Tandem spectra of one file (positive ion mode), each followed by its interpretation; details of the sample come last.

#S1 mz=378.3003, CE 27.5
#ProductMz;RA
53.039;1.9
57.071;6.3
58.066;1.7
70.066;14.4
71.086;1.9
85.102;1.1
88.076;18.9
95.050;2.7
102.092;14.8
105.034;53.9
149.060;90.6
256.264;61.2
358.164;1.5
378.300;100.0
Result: The ion is C23H40NO3+.
Fragment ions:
- 378.300: C23H40NO3+ (precursor)
- 256.264: C16H34NO+
- 149.060: C9H9O2+
- 105.034: C7H5O+
- 102.092: C5H12NO+
- 88.076: C4H10NO+
- 70.066: C4H8N+
- 57.071: C4H9+

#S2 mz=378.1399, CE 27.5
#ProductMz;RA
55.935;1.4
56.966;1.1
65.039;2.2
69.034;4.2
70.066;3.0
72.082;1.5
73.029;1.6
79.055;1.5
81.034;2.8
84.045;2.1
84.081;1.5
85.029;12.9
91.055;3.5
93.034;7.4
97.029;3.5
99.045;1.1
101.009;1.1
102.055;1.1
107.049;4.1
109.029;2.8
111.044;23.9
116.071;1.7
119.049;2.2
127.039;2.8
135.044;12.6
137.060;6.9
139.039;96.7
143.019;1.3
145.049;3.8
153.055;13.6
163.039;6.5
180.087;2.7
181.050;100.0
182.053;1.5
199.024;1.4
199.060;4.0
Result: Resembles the [M+NH4]+ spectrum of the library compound (COc1c(CCC(=O)O)cccc1OC1OC(CO)C(O)C(O)C1O, m/z 376.1602); the precursor differs by +O -CH2. (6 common, 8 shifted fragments) So [M+NH4]+ of C15H20O10. The scaffold is a hypothesis.
Fragment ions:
- 199.060: C9H11O5+
- 181.050: C9H9O4+
- 153.055: C8H9O3+
- 145.049: C6H9O4+
- 139.039: C7H7O3+
- 137.060: C8H9O2+
- 135.044: C8H7O2+
- 127.039: C6H7O3+
- 119.049: C8H7O+
- 111.044: C6H7O2+
- 109.029: C6H5O2+
- 107.049: C7H7O+
- 97.029: C5H5O2+
- 93.034: C6H5O+
- 91.055: C7H7+
- 85.029: C4H5O2+
- 81.034: C5H5O+

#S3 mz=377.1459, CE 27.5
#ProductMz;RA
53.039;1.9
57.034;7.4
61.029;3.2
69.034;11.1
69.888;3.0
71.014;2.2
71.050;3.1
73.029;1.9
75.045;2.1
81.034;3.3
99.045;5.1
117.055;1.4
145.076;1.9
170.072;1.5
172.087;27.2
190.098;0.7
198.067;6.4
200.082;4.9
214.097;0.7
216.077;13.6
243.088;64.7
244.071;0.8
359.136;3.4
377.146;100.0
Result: [M+H]+, C17H20N4O6, Cc1cc2nc3c(=O)[nH]c(=O)nc-3n(CC(O)C(O)C(O)CO)c2cc1C, Riboflavin [level 2].
Fragment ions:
- 377.146: C17H21N4O6+ (precursor)
- 359.136: C17H19N4O5+
- 243.088: C12H11N4O2+
- 216.077: C11H10N3O2+
- 214.097: C12H12N3O+
- 200.082: C11H10N3O+
- 198.067: C11H8N3O+
- 190.098: C10H12N3O+
- 172.087: C10H10N3+
- 117.055: C5H9O3+
- 99.045: C5H7O2+
- 81.034: C5H5O+
- 75.045: C3H7O2+
- 73.029: C3H5O2+
- 71.050: C4H7O+
- 71.014: C3H3O2+
- 69.034: C4H5O+
- 61.029: C2H5O2+
- 57.034: C3H5O+
- 53.039: C4H5+

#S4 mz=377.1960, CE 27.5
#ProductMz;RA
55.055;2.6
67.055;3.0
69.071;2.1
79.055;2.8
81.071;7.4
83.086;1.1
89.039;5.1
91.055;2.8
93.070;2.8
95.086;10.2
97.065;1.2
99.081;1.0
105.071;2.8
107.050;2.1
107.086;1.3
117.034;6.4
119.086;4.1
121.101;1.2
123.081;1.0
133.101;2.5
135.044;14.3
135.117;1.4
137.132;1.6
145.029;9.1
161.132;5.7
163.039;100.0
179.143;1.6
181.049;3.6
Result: Ion C21H29O6+, likely [M+H]+ of C21H28O6; structure open.
Fragment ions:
- 163.039: C9H7O3+
- 161.132: C12H17+
- 145.029: C9H5O2+
- 135.044: C8H7O2+
- 119.086: C9H11+
- 117.034: C8H5O+
- 95.086: C7H11+
- 89.039: C7H5+
- 81.071: C6H9+

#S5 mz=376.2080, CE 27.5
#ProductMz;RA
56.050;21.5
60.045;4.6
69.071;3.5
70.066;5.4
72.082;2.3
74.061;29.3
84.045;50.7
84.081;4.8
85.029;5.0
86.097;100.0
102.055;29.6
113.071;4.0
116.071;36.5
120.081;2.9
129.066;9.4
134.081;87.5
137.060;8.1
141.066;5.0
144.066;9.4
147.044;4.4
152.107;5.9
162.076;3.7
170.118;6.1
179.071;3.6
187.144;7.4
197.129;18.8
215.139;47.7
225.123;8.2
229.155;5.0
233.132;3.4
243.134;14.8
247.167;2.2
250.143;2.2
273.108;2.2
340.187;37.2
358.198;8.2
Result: Ion C16H30N3O7+, likely [M+H]+ of C16H29N3O7; structure open.
Possible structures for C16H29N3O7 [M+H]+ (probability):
- CCC(C)C(NC(=O)C(N)CCC(=O)O)C(=O)NC(C(=O)OC)C(C)O (in silico), p=0.12
- not listed, p=0.88
Fragment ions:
- 358.198: C16H28N3O6+
- 340.187: C16H26N3O5+
- 243.134: C11H19N2O4+
- 229.155: C11H21N2O3+
- 225.123: C11H17N2O3+
- 215.139: C10H19N2O3+
- 197.129: C10H17N2O2+
- 187.144: C9H19N2O2+
- 170.118: C9H16NO2+
- 152.107: C9H14NO+
- 147.044: C9H7O2+
- 144.066: C6H10NO3+
- 141.066: C6H9N2O2+
- 137.060: C8H9O2+
- 134.081: C5H12NO3+
- 129.066: C5H9N2O2+
- 116.071: C5H10NO2+
- 113.071: C5H9N2O+
- 102.055: C4H8NO2+
- 86.097: C5H12N+
- 85.029: C4H5O2+
- 84.081: C5H10N+
- 84.045: C4H6NO+
- 74.061: C3H8NO+
- 70.066: C4H8N+
- 60.045: C2H6NO+
- 56.050: C3H6N+

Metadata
Source given for the study: Pleuropterus multiflorus
MS platform: Q Exactive
Project: Reference metabolome of Pleuropterus multiflorus, several tissues, redundant spectra removed
